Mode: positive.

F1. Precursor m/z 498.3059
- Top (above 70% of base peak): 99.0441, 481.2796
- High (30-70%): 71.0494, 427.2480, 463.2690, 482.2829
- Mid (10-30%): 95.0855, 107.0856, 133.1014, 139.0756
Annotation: C26H44NO8+; most likely C26H40O8 as [M+NH4]+. No structure assigned. RT 219 s.
Fragment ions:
  481.2796 C26H41O8+
  463.2690 C26H39O7+
  427.2480 C26H35O5+
  139.0756 C8H11O2+
  133.1014 C10H13+
  107.0856 C8H11+
  99.0441 C5H7O2+
  95.0855 C7H11+
  71.0494 C4H7O+

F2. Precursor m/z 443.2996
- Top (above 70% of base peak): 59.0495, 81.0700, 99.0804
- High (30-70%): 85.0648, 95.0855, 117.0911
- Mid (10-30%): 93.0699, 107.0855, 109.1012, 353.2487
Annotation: The ion is C24H43O7+. RT 221 s.
Fragment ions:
  353.2487 C24H33O2+
  117.0911 C6H13O2+
  109.1012 C8H13+
  107.0855 C8H11+
  99.0804 C6H11O+
  95.0855 C7H11+
  93.0699 C7H9+
  85.0648 C5H9O+
  81.0700 C6H9+
  59.0495 C3H7O+

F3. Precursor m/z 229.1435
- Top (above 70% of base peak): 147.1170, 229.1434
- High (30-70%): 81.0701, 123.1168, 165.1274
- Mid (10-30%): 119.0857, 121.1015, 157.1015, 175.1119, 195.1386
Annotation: Level 3: C12H20O4 | [M+H]+ | FA 12:2;O2 or isomer. RT 222 s.
Fragment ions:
  229.1434 C12H21O4+ (precursor)
  175.1119 C12H15O+
  165.1274 C11H17O+
  157.1015 C12H13+
  147.1170 C11H15+
  123.1168 C9H15+
  121.1015 C9H13+
  119.0857 C9H11+
  81.0701 C6H9+

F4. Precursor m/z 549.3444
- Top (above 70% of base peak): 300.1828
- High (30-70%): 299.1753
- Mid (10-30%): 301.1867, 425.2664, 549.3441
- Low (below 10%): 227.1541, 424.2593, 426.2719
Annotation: Not annotated. RT 223 s.

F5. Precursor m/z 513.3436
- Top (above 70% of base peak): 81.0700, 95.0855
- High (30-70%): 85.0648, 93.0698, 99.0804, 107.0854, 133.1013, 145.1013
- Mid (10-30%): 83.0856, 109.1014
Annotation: The ion is C28H49O8+. RT 226 s.
Fragment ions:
  145.1013 C11H13+
  133.1013 C10H13+
  109.1014 C8H13+
  107.0854 C8H11+
  99.0804 C6H11O+
  95.0855 C7H11+
  93.0698 C7H9+
  85.0648 C5H9O+
  83.0856 C6H11+
  81.0700 C6H9+

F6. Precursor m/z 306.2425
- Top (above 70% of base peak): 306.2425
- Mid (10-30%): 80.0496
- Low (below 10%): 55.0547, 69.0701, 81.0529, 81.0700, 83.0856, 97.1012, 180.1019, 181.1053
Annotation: The ion is C19H32NO2+. RT 227 s.
Candidates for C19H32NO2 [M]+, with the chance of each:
  14-pyridin-1-ium-1-yltetradecanoic acid, O=C(O)CCCCCCCCCCCCC[n+]1ccccc1 (27%)
  none of these (73%)
Fragment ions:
  306.2425 C19H32NO2+ (precursor)
  180.1019 C10H14NO2+
  97.1012 C7H13+
  83.0856 C6H11+
  81.0700 C6H9+
  80.0496 C5H6N+
  69.0701 C5H9+
  55.0547 C4H7+

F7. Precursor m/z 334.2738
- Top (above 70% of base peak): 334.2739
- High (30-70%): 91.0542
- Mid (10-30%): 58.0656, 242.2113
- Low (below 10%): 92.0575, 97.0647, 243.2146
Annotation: C21H36NO2+; most likely C21H36NO2 as [M]+. No structure assigned. RT 229 s.
Candidates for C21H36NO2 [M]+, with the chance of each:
  C[N+](C)(CCCCCCCCCCCC(=O)O)Cc1ccccc1 (in silico) (20%)
  none of these (80%)
Fragment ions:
  334.2739 C21H36NO2+ (precursor)
  242.2113 C14H28NO2+
  97.0647 C6H9O+
  91.0542 C7H7+
  58.0656 C3H8N+

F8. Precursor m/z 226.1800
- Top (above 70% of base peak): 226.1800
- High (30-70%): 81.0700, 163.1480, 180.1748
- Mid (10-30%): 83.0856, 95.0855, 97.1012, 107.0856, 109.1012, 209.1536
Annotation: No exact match. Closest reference: FA 13:1;O2 ([M+H-H2O]+ 227.1642), shifted by -0.9840 (+HN -O). (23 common, 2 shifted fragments) That gives C13H24NO2+. The link is tentative. RT 230 s.
Fragment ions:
  226.1800 C13H24NO2+ (precursor)
  180.1748 C12H22N+
  163.1480 C12H19+
  109.1012 C8H13+
  107.0856 C8H11+
  97.1012 C7H13+
  95.0855 C7H11+
  83.0856 C6H11+
  81.0700 C6H9+

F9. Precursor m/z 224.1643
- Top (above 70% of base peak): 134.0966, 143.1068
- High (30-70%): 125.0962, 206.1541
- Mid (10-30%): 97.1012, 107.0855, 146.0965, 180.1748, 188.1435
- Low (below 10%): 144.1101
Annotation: The ion is C13H22NO2+. RT 231 s.
Fragment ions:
  206.1541 C13H20NO+
  188.1435 C13H18N+
  180.1748 C12H22N+
  146.0965 C10H12N+
  143.1068 C8H15O2+
  134.0966 C9H12N+
  125.0962 C8H13O+
  107.0855 C8H11+
  97.1012 C7H13+

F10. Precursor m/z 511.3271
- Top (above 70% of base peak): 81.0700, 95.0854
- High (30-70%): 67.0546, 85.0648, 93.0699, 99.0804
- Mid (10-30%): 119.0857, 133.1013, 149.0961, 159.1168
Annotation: Best formula C28H46O8 as [M+H]+; not identified further. RT 237 s.
Fragment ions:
  159.1168 C12H15+
  149.0961 C10H13O+
  133.1013 C10H13+
  119.0857 C9H11+
  99.0804 C6H11O+
  95.0854 C7H11+
  93.0699 C7H9+
  85.0648 C5H9O+
  81.0700 C6H9+
  67.0546 C5H7+

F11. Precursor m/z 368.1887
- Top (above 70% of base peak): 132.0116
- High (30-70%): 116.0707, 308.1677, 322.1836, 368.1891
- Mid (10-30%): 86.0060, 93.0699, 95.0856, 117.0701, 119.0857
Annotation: C19H30NO4S+; most likely C19H29NO4S as [M+H]+. No structure assigned. RT 240 s.
Fragment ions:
  368.1891 C19H30NO4S+ (precursor)
  322.1836 C18H28NO2S+
  308.1677 C17H26NO2S+
  132.0116 C4H6NO2S+
  119.0857 C9H11+
  117.0701 C9H9+
  116.0707 C5H10NO2+
  95.0856 C7H11+
  93.0699 C7H9+
  86.0060 C3H4NS+

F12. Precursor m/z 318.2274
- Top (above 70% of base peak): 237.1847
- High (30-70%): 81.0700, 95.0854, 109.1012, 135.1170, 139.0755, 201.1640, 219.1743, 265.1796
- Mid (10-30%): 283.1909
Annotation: C16H32NO5+; most likely C16H28O5 as [M+NH4]+. No structure assigned. RT 244 s.
Fragment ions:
  283.1909 C16H27O4+
  265.1796 C16H25O3+
  237.1847 C15H25O2+
  219.1743 C15H23O+
  201.1640 C15H21+
  139.0755 C8H11O2+
  135.1170 C10H15+
  109.1012 C8H13+
  95.0854 C7H11+
  81.0700 C6H9+

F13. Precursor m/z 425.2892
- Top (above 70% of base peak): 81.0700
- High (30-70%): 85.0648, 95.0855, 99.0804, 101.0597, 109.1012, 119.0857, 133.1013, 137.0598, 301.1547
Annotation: Level 3: related to the [M+H-H2O]+ ion of a known compound, CC1CCC2(CO)C(C(=O)O)=CCCC2C1(C)CCC(CO)CCO, with +C4H8O2 (+88.0524 Da). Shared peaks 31, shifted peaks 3. Ion formula C24H41O6+. The link is tentative. RT 245 s.
Fragment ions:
  133.1013 C10H13+
  119.0857 C9H11+
  109.1012 C8H13+
  95.0855 C7H11+
  85.0648 C5H9O+
  81.0700 C6H9+

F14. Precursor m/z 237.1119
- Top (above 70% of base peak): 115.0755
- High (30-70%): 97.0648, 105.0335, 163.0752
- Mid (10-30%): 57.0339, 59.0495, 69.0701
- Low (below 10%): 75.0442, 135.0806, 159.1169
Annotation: C13H17O4+; most likely C13H16O4 as [M+H]+. No structure assigned. RT 245 s.
Fragment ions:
  163.0752 C10H11O2+
  159.1169 C12H15+
  135.0806 C9H11O+
  115.0755 C6H11O2+
  105.0335 C7H5O+
  97.0648 C6H9O+
  75.0442 C3H7O2+
  69.0701 C5H9+
  59.0495 C3H7O+
  57.0339 C3H5O+

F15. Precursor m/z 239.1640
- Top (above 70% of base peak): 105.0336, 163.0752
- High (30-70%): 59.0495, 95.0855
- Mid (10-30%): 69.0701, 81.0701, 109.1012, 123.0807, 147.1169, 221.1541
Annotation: Best ion formula, uncertain: C14H23O3+. RT 247 s.
Fragment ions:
  221.1541 C14H21O2+
  147.1169 C11H15+
  123.0807 C8H11O+
  109.1012 C8H13+
  105.0336 C7H5O+
  95.0855 C7H11+
  81.0701 C6H9+
  69.0701 C5H9+
  59.0495 C3H7O+

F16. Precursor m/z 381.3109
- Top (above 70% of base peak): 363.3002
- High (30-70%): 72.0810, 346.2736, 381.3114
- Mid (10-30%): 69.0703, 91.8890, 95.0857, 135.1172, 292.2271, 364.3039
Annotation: Best ion formula, uncertain: C22H41N2O3+. RT 247 s.
Fragment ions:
  381.3114 C22H41N2O3+ (precursor)
  363.3002 C22H39N2O2+
  346.2736 C22H36NO2+
  292.2271 C18H30NO2+
  135.1172 C10H15+
  95.0857 C7H11+
  72.0810 C4H10N+
  69.0703 C5H9+

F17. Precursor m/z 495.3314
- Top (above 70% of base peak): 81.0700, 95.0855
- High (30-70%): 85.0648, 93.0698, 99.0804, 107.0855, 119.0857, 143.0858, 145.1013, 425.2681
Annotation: The ion is C28H47O7+. RT 248 s.
Candidates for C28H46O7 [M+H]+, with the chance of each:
  Pladienolide A, CCC(O)C(C)C1OC1CC(C)C=CC=C(C)C1OC(=O)CC(O)CCC(C)(O)C(O)C=CC1C (10%)
  CCC(O)C(C)C1OC1CC(C)C=CC=CC1OC(=O)C(C)C(O)CCC(C)(O)C(O)C=CC1C (7%)
  CCC(O)C(C)C1OC1CC(C)(O)C=CC=C(C)C1OC(=O)CC(O)CCC(C)(O)CC=CC1C (4%)
  CCC(O)C(C)C1OC1CC(C)C=CC=C(C)C1OC(=O)CC(O)CCC(C)(O)CCC(=O)C1C (3%)
  none of these (76%)
Fragment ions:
  425.2681 C27H37O4+
  145.1013 C11H13+
  143.0858 C11H11+
  119.0857 C9H11+
  107.0855 C8H11+
  99.0804 C6H11O+
  95.0855 C7H11+
  93.0698 C7H9+
  85.0648 C5H9O+
  81.0700 C6H9+

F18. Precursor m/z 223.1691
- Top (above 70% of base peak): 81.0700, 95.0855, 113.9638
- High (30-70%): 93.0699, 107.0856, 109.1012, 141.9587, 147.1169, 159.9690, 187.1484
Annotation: The ion is C14H23O2+. RT 249 s.
Fragment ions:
  187.1484 C14H19+
  147.1169 C11H15+
  109.1012 C8H13+
  107.0856 C8H11+
  95.0855 C7H11+
  93.0699 C7H9+
  81.0700 C6H9+

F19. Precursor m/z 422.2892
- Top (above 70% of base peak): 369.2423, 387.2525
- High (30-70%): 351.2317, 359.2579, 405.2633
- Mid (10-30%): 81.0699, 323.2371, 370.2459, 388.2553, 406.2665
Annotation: C24H40NO5+; most likely C24H36O5 as [M+NH4]+. No structure assigned. RT 249 s.
Fragment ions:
  405.2633 C24H37O5+
  387.2525 C24H35O4+
  369.2423 C24H33O3+
  359.2579 C23H35O3+
  351.2317 C24H31O2+
  323.2371 C23H31O+
  81.0699 C6H9+

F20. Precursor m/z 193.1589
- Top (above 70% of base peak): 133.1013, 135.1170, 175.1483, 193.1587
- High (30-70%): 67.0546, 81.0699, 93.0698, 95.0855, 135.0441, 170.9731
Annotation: The ion is C13H21O+. Possibly formed in the source. RT 251 s.
Fragment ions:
  193.1587 C13H21O+ (precursor)
  175.1483 C13H19+
  135.1170 C10H15+
  133.1013 C10H13+
  95.0855 C7H11+
  93.0698 C7H9+
  81.0699 C6H9+
  67.0546 C5H7+

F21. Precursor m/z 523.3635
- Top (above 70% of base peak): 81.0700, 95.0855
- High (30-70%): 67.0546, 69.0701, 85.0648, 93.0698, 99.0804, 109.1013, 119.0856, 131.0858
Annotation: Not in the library, but it fragments like Gymnemagenin (CC1(C)CC2C3=CCC4C5(C)CCC(O)C(C)(CO)C5CCC4(C)C3(C)CC(O)C2(CO)C(O)C1O) offset by +15.9949 = +O. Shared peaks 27, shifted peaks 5. Formula C30H50O7, [M+H]+. Treat the relationship as a lead only. RT 252 s.
Fragment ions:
  131.0858 C10H11+
  119.0856 C9H11+
  109.1013 C8H13+
  95.0855 C7H11+
  93.0698 C7H9+
  85.0648 C5H9O+
  81.0700 C6H9+
  69.0701 C5H9+
  67.0546 C5H7+

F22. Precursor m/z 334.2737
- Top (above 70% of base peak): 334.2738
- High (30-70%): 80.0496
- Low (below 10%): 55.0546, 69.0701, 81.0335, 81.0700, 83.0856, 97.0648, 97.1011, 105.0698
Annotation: C21H36NO2+; most likely C21H36NO2 as [M]+. No structure assigned. RT 252 s.
Candidates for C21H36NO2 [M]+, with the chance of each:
  16-pyridin-1-ium-1-ylhexadecanoic acid, O=C(O)CCCCCCCCCCCCCCC[n+]1ccccc1 (31%)
  none of these (69%)
Fragment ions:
  334.2738 C21H36NO2+ (precursor)
  105.0698 C8H9+
  97.1011 C7H13+
  97.0648 C6H9O+
  83.0856 C6H11+
  81.0700 C6H9+
  81.0335 C5H5O+
  80.0496 C5H6N+
  69.0701 C5H9+
  55.0546 C4H7+

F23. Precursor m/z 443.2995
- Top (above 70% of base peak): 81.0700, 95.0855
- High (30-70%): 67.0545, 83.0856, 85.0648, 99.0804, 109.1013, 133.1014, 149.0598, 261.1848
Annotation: The ion is C24H43O7+. This ion alone may not settle the call. RT 253 s.
Fragment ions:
  149.0598 C9H9O2+
  133.1014 C10H13+
  109.1013 C8H13+
  99.0804 C6H11O+
  95.0855 C7H11+
  85.0648 C5H9O+
  83.0856 C6H11+
  81.0700 C6H9+
  67.0545 C5H7+

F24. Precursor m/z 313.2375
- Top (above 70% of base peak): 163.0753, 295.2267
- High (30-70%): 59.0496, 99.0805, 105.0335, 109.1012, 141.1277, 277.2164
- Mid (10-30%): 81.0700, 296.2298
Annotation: C18H33O4+; most likely C18H32O4 as [M+H]+. No structure assigned. RT 256 s.
Fragment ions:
  295.2267 C18H31O3+
  277.2164 C18H29O2+
  163.0753 C10H11O2+
  141.1277 C9H17O+
  109.1012 C8H13+
  105.0335 C7H5O+
  99.0805 C6H11O+
  81.0700 C6H9+
  59.0496 C3H7O+

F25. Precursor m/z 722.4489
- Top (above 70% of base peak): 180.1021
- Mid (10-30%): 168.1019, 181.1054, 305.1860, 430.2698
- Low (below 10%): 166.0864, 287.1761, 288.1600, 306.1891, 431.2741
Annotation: No annotation. RT 259 s.

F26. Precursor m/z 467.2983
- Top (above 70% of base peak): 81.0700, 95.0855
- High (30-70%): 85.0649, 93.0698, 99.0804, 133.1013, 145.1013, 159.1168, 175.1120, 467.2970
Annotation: Best ion formula, uncertain: C26H43O7+. RT 260 s.
Fragment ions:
  467.2970 C26H43O7+ (precursor)
  175.1120 C12H15O+
  159.1168 C12H15+
  145.1013 C11H13+
  133.1013 C10H13+
  99.0804 C6H11O+
  95.0855 C7H11+
  93.0698 C7H9+
  85.0649 C5H9O+
  81.0700 C6H9+

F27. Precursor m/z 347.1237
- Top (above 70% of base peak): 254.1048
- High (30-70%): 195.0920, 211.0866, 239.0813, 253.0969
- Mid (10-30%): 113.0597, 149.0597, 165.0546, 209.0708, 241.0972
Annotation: [M+H]+ of C17H18N2O6. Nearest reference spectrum Nifedipine, [O-][N+](=O)c1ccccc1C1C(C(=O)OC)=C(C)NC(C)=C1C(=O)OC; the fit is partial, so an isomer is as likely. Alternative with the same formula: COC(=O)C1=C(C)N=C(C)C(C(=O)OC)C1c1ccccc1[N+](=O)[O-]. RT 261 s.
Fragment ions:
  254.1048 C15H14N2O2+•
  253.0969 C15H13N2O2+
  241.0972 C14H13N2O2+
  239.0813 C14H11N2O2+
  211.0866 C13H11N2O+
  209.0708 C13H9N2O+
  195.0920 C13H11N2+

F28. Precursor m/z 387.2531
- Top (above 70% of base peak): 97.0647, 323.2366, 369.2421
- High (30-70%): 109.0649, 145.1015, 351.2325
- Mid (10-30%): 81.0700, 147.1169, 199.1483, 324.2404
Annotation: The ion is C24H35O4+. RT 264 s.
Fragment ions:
  369.2421 C24H33O3+
  351.2325 C24H31O2+
  323.2366 C23H31O+
  199.1483 C15H19+
  147.1169 C11H15+
  145.1015 C11H13+
  109.0649 C7H9O+
  97.0647 C6H9O+
  81.0700 C6H9+

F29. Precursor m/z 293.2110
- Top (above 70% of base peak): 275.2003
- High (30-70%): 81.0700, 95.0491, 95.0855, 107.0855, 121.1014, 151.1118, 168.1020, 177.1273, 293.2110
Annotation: The ion is C18H29O3+. RT 271 s.
Fragment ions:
  293.2110 C18H29O3+ (precursor)
  275.2003 C18H27O2+
  177.1273 C12H17O+
  151.1118 C10H15O+
  121.1014 C9H13+
  107.0855 C8H11+
  95.0855 C7H11+
  95.0491 C6H7O+
  81.0700 C6H9+

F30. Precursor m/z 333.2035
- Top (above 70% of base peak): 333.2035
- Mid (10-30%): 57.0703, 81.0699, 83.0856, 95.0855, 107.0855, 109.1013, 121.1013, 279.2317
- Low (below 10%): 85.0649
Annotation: C18H30NaO4+; most likely C18H30O4 as [M+Na]+. No structure assigned. RT 274 s.
Fragment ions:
  333.2035 C18H30NaO4+ (precursor)
  121.1013 C9H13+
  109.1013 C8H13+
  107.0855 C8H11+
  95.0855 C7H11+
  85.0649 C5H9O+
  83.0856 C6H11+
  81.0699 C6H9+
  57.0703 C4H9+

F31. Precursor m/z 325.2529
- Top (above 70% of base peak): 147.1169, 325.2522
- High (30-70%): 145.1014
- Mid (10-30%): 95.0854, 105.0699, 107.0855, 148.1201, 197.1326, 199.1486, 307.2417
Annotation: The ion is C23H33O+. RT 287 s.
Fragment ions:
  325.2522 C23H33O+ (precursor)
  307.2417 C23H31+
  199.1486 C15H19+
  197.1326 C15H17+
  147.1169 C11H15+
  145.1014 C11H13+
  107.0855 C8H11+
  105.0699 C8H9+
  95.0854 C7H11+

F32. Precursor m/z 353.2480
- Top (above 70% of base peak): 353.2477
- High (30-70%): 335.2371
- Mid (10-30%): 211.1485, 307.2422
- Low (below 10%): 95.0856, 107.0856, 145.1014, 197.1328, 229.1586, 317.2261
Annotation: The ion is C24H33O2+. Possibly formed in the source. RT 289 s.
Fragment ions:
  353.2477 C24H33O2+ (precursor)
  335.2371 C24H31O+
  317.2261 C24H29+
  307.2422 C23H31+
  229.1586 C16H21O+
  211.1485 C16H19+
  197.1328 C15H17+
  145.1014 C11H13+
  107.0856 C8H11+
  95.0856 C7H11+

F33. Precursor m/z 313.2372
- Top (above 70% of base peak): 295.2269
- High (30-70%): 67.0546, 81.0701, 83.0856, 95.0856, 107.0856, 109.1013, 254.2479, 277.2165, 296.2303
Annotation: Level 3: related to FA 18:3;O, with +H2O (+18.0106 Da). (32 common, 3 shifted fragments) Ion formula C18H33O4+. The link is tentative. RT 290 s.
Fragment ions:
  295.2269 C18H31O3+
  277.2165 C18H29O2+
  109.1013 C8H13+
  107.0856 C8H11+
  95.0856 C7H11+
  83.0856 C6H11+
  81.0701 C6H9+
  67.0546 C5H7+

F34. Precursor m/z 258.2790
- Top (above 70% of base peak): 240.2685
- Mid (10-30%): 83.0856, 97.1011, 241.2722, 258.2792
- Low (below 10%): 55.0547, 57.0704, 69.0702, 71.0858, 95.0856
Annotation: C16H36NO+; most likely C16H35NO as [M+H]+. No structure assigned. RT 291 s.
Candidates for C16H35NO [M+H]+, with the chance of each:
  1-aminohexadecan-2-ol, CCCCCCCCCCCCCCC(O)CN (22%)
  CCCCCCCCCCCCC(O)CCCN (in silico) (3%)
  none of these (75%)
Fragment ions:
  258.2792 C16H36NO+ (precursor)
  240.2685 C16H34N+
  97.1011 C7H13+
  83.0856 C6H11+
  71.0858 C5H11+
  69.0702 C5H9+
  57.0704 C4H9+
  55.0547 C4H7+

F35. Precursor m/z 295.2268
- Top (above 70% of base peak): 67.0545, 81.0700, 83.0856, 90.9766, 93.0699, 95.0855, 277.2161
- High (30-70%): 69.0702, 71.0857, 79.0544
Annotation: The ion is C18H31O3+. RT 294 s.
Fragment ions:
  277.2161 C18H29O2+
  95.0855 C7H11+
  93.0699 C7H9+
  83.0856 C6H11+
  81.0700 C6H9+
  79.0544 C6H7+
  71.0857 C5H11+
  69.0702 C5H9+
  67.0545 C5H7+

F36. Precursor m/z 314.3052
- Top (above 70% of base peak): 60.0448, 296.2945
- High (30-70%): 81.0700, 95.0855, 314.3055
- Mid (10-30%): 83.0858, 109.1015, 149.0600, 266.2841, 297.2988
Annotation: C19H40NO2+; most likely C19H39NO2 as [M+H]+. No structure assigned. RT 296 s.
Fragment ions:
  314.3055 C19H40NO2+ (precursor)
  296.2945 C19H38NO+
  266.2841 C18H36N+
  109.1015 C8H13+
  95.0855 C7H11+
  83.0858 C6H11+
  81.0700 C6H9+
  60.0448 C2H6NO+

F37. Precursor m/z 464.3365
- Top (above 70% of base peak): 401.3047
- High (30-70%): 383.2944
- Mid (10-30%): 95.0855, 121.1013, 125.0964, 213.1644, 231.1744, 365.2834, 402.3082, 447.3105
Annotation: The ion is C27H46NO5+. RT 297 s.
Fragment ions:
  447.3105 C27H43O5+
  401.3047 C26H41O3+
  383.2944 C26H39O2+
  365.2834 C26H37O+
  231.1744 C16H23O+
  213.1644 C16H21+
  125.0964 C8H13O+
  121.1013 C9H13+
  95.0855 C7H11+

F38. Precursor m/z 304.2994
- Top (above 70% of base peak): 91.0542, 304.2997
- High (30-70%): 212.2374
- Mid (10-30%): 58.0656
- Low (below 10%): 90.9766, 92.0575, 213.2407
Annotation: [M]+ of C21H38N: Benzododecinium, CCCCCCCCCCCC[N+](C)(C)Cc1ccccc1, or an isomer much like it. RT 300 s.
Candidates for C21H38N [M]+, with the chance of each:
  Benzododecinium, CCCCCCCCCCCC[N+](C)(C)Cc1ccccc1 (96%)
  none of these (4%)
Fragment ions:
  304.2997 C21H38N+ (precursor)
  212.2374 C14H30N+
  91.0542 C7H7+
  58.0656 C3H8N+

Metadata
Sample origin: Homo sapiens
Instrument: Q Exactive
Preparation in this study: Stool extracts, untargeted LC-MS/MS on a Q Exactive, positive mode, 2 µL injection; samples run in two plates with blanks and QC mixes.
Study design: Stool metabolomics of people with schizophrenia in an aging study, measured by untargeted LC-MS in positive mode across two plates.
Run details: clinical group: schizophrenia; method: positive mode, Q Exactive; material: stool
Study: Schizophrenia and aging study
Accession: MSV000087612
